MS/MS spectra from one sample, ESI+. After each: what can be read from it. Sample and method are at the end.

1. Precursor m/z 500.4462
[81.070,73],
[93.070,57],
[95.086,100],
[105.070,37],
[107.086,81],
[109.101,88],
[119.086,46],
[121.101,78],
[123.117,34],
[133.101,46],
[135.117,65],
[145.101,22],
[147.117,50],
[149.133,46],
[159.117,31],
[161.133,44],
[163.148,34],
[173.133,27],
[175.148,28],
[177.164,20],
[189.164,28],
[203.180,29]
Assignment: Likely formula C33H54O2 ([M+NH4]+, ion C33H58NO2+). Likely class: Prenol lipids. Estimated probability 0.94. Retention 9.6 min.

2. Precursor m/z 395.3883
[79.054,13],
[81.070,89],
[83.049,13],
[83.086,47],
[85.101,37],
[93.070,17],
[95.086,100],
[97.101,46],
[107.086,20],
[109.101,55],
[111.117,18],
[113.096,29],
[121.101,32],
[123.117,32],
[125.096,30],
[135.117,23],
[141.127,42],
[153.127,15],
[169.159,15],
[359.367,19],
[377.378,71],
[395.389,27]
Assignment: The ion is C26H51O2+. Estimated probability 1.00. Retention 9.8 min.

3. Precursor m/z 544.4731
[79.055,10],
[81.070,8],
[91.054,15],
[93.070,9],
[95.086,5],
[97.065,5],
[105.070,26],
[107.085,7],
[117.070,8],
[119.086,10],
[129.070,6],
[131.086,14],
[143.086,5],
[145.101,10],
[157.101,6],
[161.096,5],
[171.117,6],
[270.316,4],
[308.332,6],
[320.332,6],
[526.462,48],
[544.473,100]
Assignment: Main product ions: 526.462 C35H60NO2+, 131.086 C10H11+, 105.070 C8H9+, 91.054 C7H7+. Tentative composition C35H62NO3+. Estimated probability 0.86. Retention 10.2 min.

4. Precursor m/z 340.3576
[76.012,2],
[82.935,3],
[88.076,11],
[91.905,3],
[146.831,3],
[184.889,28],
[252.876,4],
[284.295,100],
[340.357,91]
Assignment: Assigned ions: 284.295 C18H38NO+, 88.076 C4H10NO+. The ion is C22H46NO+. Estimated probability 0.98. Retention 9.5 min.
Structure candidates for C22H45NO [M+H]+, most likely first: N-butyloctadecanamide, CCCCCCCCCCCCCCCCCC(=O)NCCCC: 0.11; other: 0.89

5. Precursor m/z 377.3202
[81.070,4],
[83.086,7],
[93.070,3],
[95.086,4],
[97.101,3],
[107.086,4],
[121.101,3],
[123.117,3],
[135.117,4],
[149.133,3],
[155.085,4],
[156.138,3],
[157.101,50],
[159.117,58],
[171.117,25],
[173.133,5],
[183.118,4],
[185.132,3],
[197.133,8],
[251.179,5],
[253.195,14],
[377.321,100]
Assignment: The ion is C28H41+. Estimated probability 0.99. Retention 9.7 min.
Structure candidates for C28H44O2 [M+H-2H2O]+, most likely first: CC1=C(C=CC2=CCCC3(C)C2CCC3C(C)C=CC(C)C(C)C)CC(O)CC1O: 0.06; CC(C)C(C)C=CC(C)C1CCC2C3=C(CCC21C)C1(C)CCC(O)CC1(O)C=C3 (in silico): 0.05; other: 0.89

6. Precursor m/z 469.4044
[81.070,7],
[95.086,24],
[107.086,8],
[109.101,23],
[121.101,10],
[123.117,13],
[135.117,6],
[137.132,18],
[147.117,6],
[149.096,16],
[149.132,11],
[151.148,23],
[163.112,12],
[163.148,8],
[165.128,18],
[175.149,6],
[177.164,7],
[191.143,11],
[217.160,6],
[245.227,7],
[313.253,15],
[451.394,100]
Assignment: The ion is C32H53O2+. Estimated probability 0.98. Retention 10.1 min.
Structure candidates for C32H52O2 [M+H]+, most likely first: CCC(O)C12CCC3C(CCC4C3(C)CCC3C(C)(C)C(C)CCC34C)C1=C(C(C)C)C(=O)C2: 0.06; C=CC12CCC(C)(C3(C)CCC4C(C)(C)C(O)CCC4(C)C3CCC)CC1=C(C(C)C)C(=O)C2: 0.04; other: 0.90

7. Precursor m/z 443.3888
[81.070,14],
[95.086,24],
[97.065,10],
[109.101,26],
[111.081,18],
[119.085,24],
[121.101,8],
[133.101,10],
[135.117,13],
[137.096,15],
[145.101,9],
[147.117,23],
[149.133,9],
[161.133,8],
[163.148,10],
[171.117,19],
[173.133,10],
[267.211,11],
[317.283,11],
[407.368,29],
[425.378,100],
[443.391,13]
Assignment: Likely formula C30H50O2 ([M+H]+, ion C30H51O2+). Estimated probability 0.75. Retention 9.9 min.

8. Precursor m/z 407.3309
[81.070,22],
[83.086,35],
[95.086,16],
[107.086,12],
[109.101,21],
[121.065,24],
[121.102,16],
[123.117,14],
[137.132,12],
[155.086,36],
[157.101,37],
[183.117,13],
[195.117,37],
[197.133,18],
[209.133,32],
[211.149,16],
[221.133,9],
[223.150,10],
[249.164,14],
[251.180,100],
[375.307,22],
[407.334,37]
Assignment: Fragments: 251.180 C19H23+, 195.117 C15H15+, 157.101 C12H13+. The ion is C29H43O+. Estimated probability 1.00. Retention 9.5 min.
Structure candidates for C29H46O3 [M+H-2H2O]+, most likely first: COC1C=C2C(=CCC3(C)C2CCC3C(C)C=CC(C)C(C)C)C2(C)CCC(O)CC12O: 0.23; COC1C2=C3CCC(C(C)C=CC(C)C(C)C)C3(C)CCC2C2(C)CCC(O)CC23OC13: 0.04; other: 0.73

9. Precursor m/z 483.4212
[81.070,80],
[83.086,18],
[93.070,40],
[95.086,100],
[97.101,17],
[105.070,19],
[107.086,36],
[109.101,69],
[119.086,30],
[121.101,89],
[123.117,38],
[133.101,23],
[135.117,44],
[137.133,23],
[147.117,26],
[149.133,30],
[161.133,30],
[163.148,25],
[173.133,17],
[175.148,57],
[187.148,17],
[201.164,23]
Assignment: Fragment formulas: 121.101 C9H13+, 95.086 C7H11+. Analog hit: Protopanaxadiol | CC(C)=CCCC(C)(O)C1CCC2(C)C1C(O)CC1C3(C)CCC(O)C(C)(C)C3CCC12C | [M+H-2H2O]+ | delta +58.0419 | +C3H6O. 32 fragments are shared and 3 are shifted. That gives C33H55O2+. The formula is firmer than the structure. Retention 9.6 min.

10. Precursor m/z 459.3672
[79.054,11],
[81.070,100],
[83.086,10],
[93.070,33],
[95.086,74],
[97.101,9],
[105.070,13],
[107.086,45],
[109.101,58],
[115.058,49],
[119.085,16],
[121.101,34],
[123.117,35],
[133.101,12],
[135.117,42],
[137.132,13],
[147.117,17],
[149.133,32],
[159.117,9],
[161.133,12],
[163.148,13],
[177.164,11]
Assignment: Precursor ion composition C30H51OS+; no structure assigned. Retention 9.6 min.

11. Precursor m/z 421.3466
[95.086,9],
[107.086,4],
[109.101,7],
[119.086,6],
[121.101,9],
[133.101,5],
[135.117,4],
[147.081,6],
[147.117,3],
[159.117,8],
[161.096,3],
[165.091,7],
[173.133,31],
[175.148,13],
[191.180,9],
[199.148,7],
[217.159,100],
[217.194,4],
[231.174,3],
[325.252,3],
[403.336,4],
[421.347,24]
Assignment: The ion is C30H45O+. Estimated probability 0.98. Retention 9.5 min.

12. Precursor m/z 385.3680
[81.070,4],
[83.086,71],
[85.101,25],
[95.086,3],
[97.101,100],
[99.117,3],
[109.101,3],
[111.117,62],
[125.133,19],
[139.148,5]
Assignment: Main product ions: 111.117 C8H15+, 97.101 C7H13+, 83.086 C6H11+. Likely formula C24H48O3 ([M+H]+, ion C24H49O3+). Estimated probability 0.90. Retention 9.6 min.

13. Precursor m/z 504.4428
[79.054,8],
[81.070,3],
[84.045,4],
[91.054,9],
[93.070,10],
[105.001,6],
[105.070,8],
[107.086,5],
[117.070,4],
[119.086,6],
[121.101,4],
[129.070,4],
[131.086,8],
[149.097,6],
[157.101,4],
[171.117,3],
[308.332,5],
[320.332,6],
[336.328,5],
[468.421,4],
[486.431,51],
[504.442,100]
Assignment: Tentative composition C32H58NO3+. Estimated probability 0.55. Retention 9.7 min.

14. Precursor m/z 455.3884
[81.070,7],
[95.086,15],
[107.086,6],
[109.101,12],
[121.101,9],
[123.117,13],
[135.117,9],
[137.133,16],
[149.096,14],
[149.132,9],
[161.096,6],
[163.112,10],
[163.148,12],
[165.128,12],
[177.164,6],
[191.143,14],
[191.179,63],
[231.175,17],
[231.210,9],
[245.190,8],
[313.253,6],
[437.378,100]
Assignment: Assigned ions: 437.378 C31H49O+, 231.175 C16H23O+, 191.179 C14H23+, 137.133 C10H17+. Likely formula C31H50O2 ([M+H]+, ion C31H51O2+). Estimated probability 0.77. Retention 9.7 min.

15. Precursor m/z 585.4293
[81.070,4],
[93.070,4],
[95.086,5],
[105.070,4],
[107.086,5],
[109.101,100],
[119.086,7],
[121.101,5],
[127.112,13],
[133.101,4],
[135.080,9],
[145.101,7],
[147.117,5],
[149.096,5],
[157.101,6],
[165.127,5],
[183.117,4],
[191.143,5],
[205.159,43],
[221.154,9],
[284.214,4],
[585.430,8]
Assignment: Main product ions: 205.159 C14H21O+, 127.112 C8H15O+, 109.101 C8H13+. The ion is C40H57O3+. Estimated probability 0.99. Retention 9.8 min.

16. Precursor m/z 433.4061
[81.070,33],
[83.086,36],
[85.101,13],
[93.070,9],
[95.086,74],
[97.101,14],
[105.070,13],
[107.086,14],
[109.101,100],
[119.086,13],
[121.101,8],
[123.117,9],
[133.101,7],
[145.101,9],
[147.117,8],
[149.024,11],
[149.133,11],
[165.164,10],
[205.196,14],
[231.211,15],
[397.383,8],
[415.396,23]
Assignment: Peaks explained: 415.396 C29H51O+, 231.211 C17H27+, 109.101 C8H13+, 95.086 C7H11+, 83.086 C6H11+, 81.070 C6H9+. C29H53O2+ fits the precursor and fragments; [M+H]+ of C29H52O2. Structure not assigned. Retention 9.9 min.

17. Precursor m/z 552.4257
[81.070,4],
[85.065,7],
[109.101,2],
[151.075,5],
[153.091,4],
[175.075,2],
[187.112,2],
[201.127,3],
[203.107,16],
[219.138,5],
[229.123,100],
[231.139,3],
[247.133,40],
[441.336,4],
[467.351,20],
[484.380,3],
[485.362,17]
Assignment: Likely formula C32H54O6 ([M+NH4]+, ion C32H58NO6+). Estimated probability 0.96. Retention 10.3 min.

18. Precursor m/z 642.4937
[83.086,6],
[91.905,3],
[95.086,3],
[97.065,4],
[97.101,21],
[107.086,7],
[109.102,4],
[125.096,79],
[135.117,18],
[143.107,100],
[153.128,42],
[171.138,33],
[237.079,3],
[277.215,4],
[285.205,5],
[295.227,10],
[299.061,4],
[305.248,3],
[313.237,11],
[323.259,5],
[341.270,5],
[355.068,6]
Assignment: The ion is C36H68NO8+. Estimated probability 0.91. Retention 10.0 min.

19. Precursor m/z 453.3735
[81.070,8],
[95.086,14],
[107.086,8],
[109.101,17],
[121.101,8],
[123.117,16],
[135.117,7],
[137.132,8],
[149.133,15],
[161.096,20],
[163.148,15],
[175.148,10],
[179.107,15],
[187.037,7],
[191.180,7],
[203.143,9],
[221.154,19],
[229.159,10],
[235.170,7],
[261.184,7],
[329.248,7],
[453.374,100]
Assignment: The ion is C31H49O2+. Likely class: Prenol lipids. Estimated probability 0.98. Retention 10.1 min.

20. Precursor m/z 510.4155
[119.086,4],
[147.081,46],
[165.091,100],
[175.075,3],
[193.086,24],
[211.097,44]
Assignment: Formula only (level 4): ion C30H56NO5+; adduct uncertain. Retention 10.0 min.

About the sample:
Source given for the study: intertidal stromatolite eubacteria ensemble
MS platform: Q Exactive
Preparation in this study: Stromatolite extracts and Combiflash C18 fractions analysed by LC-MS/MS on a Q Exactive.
Setting: intertidal pool
Data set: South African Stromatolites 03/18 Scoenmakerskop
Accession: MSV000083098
